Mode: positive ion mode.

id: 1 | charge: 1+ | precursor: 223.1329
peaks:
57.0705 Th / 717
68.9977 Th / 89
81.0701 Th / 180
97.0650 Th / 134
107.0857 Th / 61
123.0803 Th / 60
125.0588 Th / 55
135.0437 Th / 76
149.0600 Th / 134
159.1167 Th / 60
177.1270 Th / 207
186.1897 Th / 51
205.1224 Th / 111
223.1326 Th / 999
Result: Ion C13H19O3+, likely [M+H]+ of C13H18O3; structure open. (p = 0.91). Elutes at 259 s.
Fragment ions: 223.1326 C13H19O3+ (precursor); 205.1224 C13H17O2+; 177.1270 C12H17O+; 159.1167 C12H15+; 149.0600 C9H9O2+; 135.0437 C8H7O2+; 125.0588 C7H9O2+; 123.0803 C8H11O+; 107.0857 C8H11+; 97.0650 C6H9O+; 81.0701 C6H9+; 68.9977 C3HO2+; 57.0705 C4H9+

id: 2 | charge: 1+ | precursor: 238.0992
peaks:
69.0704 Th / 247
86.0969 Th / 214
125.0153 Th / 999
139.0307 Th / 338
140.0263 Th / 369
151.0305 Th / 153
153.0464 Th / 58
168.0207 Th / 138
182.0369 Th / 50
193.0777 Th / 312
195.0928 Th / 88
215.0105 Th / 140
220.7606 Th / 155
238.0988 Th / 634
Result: The ion is C13H17ClNO+. (p = 0.96). Elutes at 286 s.
Fragment ions: 238.0988 C13H17ClNO+ (precursor); 195.0928 C12H16Cl+; 193.0777 C12H14Cl+; 182.0369 C9H9ClNO+; 168.0207 C8H7ClNO+; 153.0464 C9H10Cl+; 151.0305 C9H8Cl+; 140.0263 C7H7ClN+; 139.0307 C8H8Cl+; 125.0153 C7H6Cl+; 86.0969 C5H12N+; 69.0704 C5H9+

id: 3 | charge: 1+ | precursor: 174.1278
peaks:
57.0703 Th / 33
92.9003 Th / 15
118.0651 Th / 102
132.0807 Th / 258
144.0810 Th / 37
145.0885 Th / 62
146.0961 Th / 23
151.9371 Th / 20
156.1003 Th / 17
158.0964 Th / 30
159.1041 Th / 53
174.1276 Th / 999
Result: [M+H]+ of 2,2,4-Trimethyl-1,2-dihydroquinoline (C12H15N); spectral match. N1c2ccccc2C(C)=CC1(C)C. Elutes at 275 s.
Fragment ions: 174.1276 C12H16N+ (precursor); 159.1041 C11H13N+•; 158.0964 C11H12N+; 145.0885 C10H11N+•; 144.0810 C10H10N+; 132.0807 C9H10N+; 118.0651 C8H8N+

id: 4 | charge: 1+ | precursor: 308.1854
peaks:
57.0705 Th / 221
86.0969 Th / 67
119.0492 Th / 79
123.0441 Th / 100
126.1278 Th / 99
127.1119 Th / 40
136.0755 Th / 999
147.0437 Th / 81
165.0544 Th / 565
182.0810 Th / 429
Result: Neutral formula C17H25NO4 ([M+H]+); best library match Tyr-C8:0, SMILES C(Cc1ccc(O)cc1)(NC(=O)CCCCCCC)C(=O)O. Isomers are not excluded. Elutes at 256 s.
Fragment ions: 182.0810 C9H12NO3+ from *NC(Cc1ccc(O)cc1)C(=O)O; 165.0544 C9H9O3+ from *C(Cc1ccc(O)cc1)C(=O)O; 147.0437 C9H7O2+; 136.0755 C8H10NO+ tyrosine immonium; 127.1119 C8H15O+ from *C(=O)CCCCCCC; 123.0441 C7H7O2+; 119.0492 C8H7O+; 57.0705 C4H9+ from *CCCC

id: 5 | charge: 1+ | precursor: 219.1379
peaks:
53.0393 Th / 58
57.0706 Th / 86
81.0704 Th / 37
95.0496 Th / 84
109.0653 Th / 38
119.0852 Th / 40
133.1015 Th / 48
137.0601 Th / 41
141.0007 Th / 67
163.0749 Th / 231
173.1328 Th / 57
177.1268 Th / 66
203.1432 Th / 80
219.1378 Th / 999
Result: The ion is C14H19O2+. (p = 0.99). Elutes at 283 s.
Fragment ions: 219.1378 C14H19O2+ (precursor); 177.1268 C12H17O+; 173.1328 C13H17+; 163.0749 C10H11O2+; 137.0601 C8H9O2+; 133.1015 C10H13+; 119.0852 C9H11+; 109.0653 C7H9O+; 95.0496 C6H7O+; 81.0704 C6H9+; 57.0706 C4H9+; 53.0393 C4H5+

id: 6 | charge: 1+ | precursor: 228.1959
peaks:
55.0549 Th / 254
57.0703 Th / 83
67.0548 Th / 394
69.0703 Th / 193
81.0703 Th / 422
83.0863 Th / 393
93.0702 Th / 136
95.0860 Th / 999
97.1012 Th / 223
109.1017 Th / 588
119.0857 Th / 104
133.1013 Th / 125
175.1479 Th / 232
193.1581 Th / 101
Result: The ion is C13H26NO2+. (p = 1.00). Elutes at 269 s.
Fragment ions: 193.1581 C13H21O+; 175.1479 C13H19+; 133.1013 C10H13+; 119.0857 C9H11+; 109.1017 C8H13+; 97.1012 C7H13+; 95.0860 C7H11+; 93.0702 C7H9+; 83.0863 C6H11+; 81.0703 C6H9+; 69.0703 C5H9+; 67.0548 C5H7+; 57.0703 C4H9+; 55.0549 C4H7+

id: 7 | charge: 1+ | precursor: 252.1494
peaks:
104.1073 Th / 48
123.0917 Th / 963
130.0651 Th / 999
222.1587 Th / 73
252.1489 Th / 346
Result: Ion C16H18N3+, likely [M+H]+ of C16H17N3; structure open. Class: Indoles and derivatives. (p = 0.79). Elutes at 262 s.
Fragment ions: 252.1489 C16H18N3+ (precursor); 130.0651 C9H8N+; 123.0917 C7H11N2+

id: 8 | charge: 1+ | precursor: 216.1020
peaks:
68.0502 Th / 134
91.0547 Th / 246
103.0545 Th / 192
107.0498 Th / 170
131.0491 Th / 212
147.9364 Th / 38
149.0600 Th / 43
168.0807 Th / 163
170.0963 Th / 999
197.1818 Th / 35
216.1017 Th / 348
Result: Level 2: 3-phenyl-2-pyrrolylpropanoic acid | C13H13NO2 | [M+H]+ | O=C(O)C(Cc1ccccc1)n1cccc1. Elutes at 267 s.
Fragment ions: 216.1017 C13H14NO2+ (precursor); 170.0963 C12H12N+; 168.0807 C12H10N+; 149.0600 C9H9O2+ from *C(Cc1ccccc1)C(=O)O; 131.0491 C9H7O+; 107.0498 C7H7O+; 103.0545 C8H7+; 91.0547 C7H7+ benzyl/tropylium; 68.0502 C4H6N+ from *n1cccc1

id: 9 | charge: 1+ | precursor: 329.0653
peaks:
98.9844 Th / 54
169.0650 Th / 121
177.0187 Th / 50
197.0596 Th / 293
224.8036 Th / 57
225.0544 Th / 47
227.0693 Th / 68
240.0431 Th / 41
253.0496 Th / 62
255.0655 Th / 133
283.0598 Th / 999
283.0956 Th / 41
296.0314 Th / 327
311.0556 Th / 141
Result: Ion C17H13O7+, likely [M+H]+ of C17H12O7; structure open. (p = 0.96). Elutes at 252 s.
Fragment ions: 311.0556 C17H11O6+; 283.0598 C16H11O5+; 255.0655 C15H11O4+; 253.0496 C15H9O4+; 225.0544 C14H9O3+; 197.0596 C13H9O2+; 177.0187 C9H5O4+; 169.0650 C12H9O+

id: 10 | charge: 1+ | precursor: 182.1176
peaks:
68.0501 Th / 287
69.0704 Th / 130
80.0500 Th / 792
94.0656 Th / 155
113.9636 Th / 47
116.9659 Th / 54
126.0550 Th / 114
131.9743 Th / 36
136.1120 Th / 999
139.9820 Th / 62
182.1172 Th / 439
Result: Ion C10H16NO2+, likely [M+H]+ of C10H15NO2; structure open. Class: Carboxylic acids and derivatives. (p = 0.97). Elutes at 264 s.
Candidates for C10H15NO2 [M+H]+, with the chance of each: 4-methyl-2-(1h-pyrrol-1-yl)pentanoic acid, CC(C)CC(C(=O)O)n1cccc1 0.24; 3-methyl-2-pyrrol-1-ylpentanoic acid, CCC(C)C(C(=O)O)n1cccc1 0.06; none of these 0.70
Fragment ions: 182.1172 C10H16NO2+ (precursor); 136.1120 C9H14N+; 126.0550 C6H8NO2+; 94.0656 C6H8N+; 80.0500 C5H6N+; 69.0704 C5H9+; 68.0501 C4H6N+

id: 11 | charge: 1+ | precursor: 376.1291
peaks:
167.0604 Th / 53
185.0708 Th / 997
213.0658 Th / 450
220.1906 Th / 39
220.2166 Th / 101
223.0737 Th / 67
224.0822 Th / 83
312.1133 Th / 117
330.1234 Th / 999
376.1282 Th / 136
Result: Ion C21H18N3O4+, likely [M+H]+ of C21H17N3O4; structure open. (p = 0.99). Elutes at 275 s.
Candidates for C21H17N3O4 [M+H]+, with the chance of each: O=C(NC(Cc1ccc(O)cc1)C(=O)O)c1nccc2c1[nH]c1ccccc12 (in silico) 0.16; O=C(NC(Cc1ccc(O)cc1)C(=O)O)c1cc2c(cn1)[nH]c1ccccc12 0.11; none of these 0.73
Fragment ions: 376.1282 C21H18N3O4+ (precursor); 330.1234 C20H16N3O2+; 312.1133 C20H14N3O+; 224.0822 C13H10N3O+; 213.0658 C12H9N2O2+; 185.0708 C11H9N2O+; 167.0604 C11H7N2+

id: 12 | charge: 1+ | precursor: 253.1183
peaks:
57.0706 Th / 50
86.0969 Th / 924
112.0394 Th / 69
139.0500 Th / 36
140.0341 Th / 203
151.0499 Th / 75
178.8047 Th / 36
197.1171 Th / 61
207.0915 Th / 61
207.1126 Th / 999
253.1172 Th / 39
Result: Ion C12H17N2O4+, likely [M+H]+ of C12H16N2O4; structure open. Class: Carboxylic acids and derivatives. (p = 0.99). Elutes at 261 s.
Candidates for C12H16N2O4 [M+H]+, with the chance of each: CCC(C)C(NC(=O)c1ncccc1O)C(=O)O 0.16; none of these 0.84
Fragment ions: 253.1172 C12H17N2O4+ (precursor); 207.1126 C11H15N2O2+; 197.1171 C11H17O3+; 151.0499 C7H7N2O2+; 140.0341 C6H6NO3+; 112.0394 C5H6NO2+; 86.0969 C5H12N+; 57.0706 C4H9+

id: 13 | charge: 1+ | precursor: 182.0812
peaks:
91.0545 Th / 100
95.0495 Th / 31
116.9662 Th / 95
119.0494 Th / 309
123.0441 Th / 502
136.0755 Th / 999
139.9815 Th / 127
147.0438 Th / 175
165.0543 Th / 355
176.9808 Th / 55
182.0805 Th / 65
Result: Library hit: Tyrosine; C9H11NO3; [M+H]+; NC(Cc1ccc(O)cc1)C(=O)O. Stereochemistry is not determined. Elutes at 256 s.
Fragment ions: 182.0805 C9H12NO3+ (precursor); 165.0543 C9H9O3+; 147.0438 C9H7O2+; 136.0755 C8H10NO+; 123.0441 C7H7O2+; 119.0494 C8H7O+; 95.0495 C6H7O+; 91.0545 C7H7+

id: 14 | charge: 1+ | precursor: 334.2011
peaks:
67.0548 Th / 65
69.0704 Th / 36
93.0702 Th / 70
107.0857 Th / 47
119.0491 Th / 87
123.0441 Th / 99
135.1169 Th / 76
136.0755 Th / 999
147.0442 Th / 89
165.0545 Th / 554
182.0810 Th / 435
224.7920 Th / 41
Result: Ion C19H28NO4+, likely [M+H]+ of C19H27NO4; structure open. (p = 0.98). Elutes at 281 s.
Fragment ions: 182.0810 C9H12NO3+; 165.0545 C9H9O3+; 147.0442 C9H7O2+; 136.0755 C8H10NO+; 135.1169 C10H15+; 123.0441 C7H7O2+; 119.0491 C8H7O+; 107.0857 C8H11+; 93.0702 C7H9+; 67.0548 C5H7+

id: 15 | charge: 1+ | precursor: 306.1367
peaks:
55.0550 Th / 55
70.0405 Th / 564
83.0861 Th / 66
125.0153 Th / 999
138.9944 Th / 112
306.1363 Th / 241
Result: Ion C16H21ClN3O+, likely [M+H]+ of C16H20ClN3O; structure open. Class: Benzene and substituted derivatives. (p = 1.00). Elutes at 272 s.
Candidates for C16H20ClN3O [M+H]+, with the chance of each: CC(C)(C1CC1)C(O)(Cn1cncn1)c1ccc(Cl)cc1 0.20; none of these 0.80
Fragment ions: 306.1363 C16H21ClN3O+ (precursor); 138.9944 C7H4ClO+; 125.0153 C7H6Cl+; 83.0861 C6H11+; 55.0550 C4H7+

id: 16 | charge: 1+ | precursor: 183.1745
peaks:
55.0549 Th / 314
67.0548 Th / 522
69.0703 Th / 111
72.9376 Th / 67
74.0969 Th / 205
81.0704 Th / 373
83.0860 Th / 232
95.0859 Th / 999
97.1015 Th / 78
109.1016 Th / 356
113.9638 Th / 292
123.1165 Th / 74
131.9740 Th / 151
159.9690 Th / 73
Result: The ion is C12H23O+. (p = 1.00). Elutes at 269 s.
Fragment ions: 123.1165 C9H15+; 109.1016 C8H13+; 97.1015 C7H13+; 95.0859 C7H11+; 83.0860 C6H11+; 81.0704 C6H9+; 69.0703 C5H9+; 67.0548 C5H7+; 55.0549 C4H7+

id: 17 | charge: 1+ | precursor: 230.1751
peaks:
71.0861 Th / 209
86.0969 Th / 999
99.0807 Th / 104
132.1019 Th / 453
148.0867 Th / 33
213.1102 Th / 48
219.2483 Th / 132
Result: Ion C12H24NO3+, likely [M+H]+ of C12H23NO3; structure open. Class: Carboxylic acids and derivatives. (p = 0.95). Elutes at 247 s.
Fragment ions: 132.1019 C6H14NO2+; 99.0807 C6H11O+; 86.0969 C5H12N+; 71.0861 C5H11+

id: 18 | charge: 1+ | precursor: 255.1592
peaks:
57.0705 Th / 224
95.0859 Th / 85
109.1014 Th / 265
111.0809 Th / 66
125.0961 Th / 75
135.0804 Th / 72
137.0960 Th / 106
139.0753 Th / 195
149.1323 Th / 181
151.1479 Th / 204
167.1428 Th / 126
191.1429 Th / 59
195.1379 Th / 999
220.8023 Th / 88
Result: Ion C14H23O4+, likely [M+H]+ of C14H22O4; structure open. (p = 0.91). Elutes at 272 s.
Fragment ions: 195.1379 C12H19O2+; 191.1429 C13H19O+; 167.1428 C11H19O+; 151.1479 C11H19+; 149.1323 C11H17+; 139.0753 C8H11O2+; 137.0960 C9H13O+; 135.0804 C9H11O+; 125.0961 C8H13O+; 111.0809 C7H11O+; 109.1014 C8H13+; 95.0859 C7H11+; 57.0705 C4H9+

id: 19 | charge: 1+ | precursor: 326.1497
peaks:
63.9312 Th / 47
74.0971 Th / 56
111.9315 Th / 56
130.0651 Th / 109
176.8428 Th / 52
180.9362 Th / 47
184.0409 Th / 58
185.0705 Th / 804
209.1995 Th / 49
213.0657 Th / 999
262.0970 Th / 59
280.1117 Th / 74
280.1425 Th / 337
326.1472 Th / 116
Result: Ion C18H20N3O3+, likely [M+H]+ of C18H19N3O3; structure open. (p = 0.93). Elutes at 261 s.
Fragment ions: 326.1472 C18H20N3O3+ (precursor); 262.0970 C16H12N3O+; 213.0657 C12H9N2O2+; 185.0705 C11H9N2O+; 130.0651 C9H8N+; 74.0971 C4H12N+

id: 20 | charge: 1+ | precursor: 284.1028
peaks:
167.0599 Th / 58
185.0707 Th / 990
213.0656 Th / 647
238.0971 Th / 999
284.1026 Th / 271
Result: Ion C15H14N3O3+, likely [M+H]+ of C15H13N3O3; structure open. (p = 1.00). Elutes at 259 s.
Candidates for C15H13N3O3 [M+H]+, with the chance of each: 2-(9H-pyrido[3,4-b]indole-3-carbonylamino)propanoic acid, CC(NC(=O)c1cc2c(cn1)[nH]c1ccccc12)C(=O)O 0.29; CC(NC(=O)c1nccc2c1[nH]c1ccccc12)C(=O)O (in silico) 0.15; none of these 0.56
Fragment ions: 284.1026 C15H14N3O3+ (precursor); 238.0971 C14H12N3O+; 213.0656 C12H9N2O2+; 185.0707 C11H9N2O+; 167.0599 C11H7N2+

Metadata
Source: Bacillus subtilis
Acquired on: Q Exactive HF
Preparation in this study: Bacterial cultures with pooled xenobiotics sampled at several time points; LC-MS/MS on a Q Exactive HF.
Method: Q Exactive HF
Time: time point 1
Study: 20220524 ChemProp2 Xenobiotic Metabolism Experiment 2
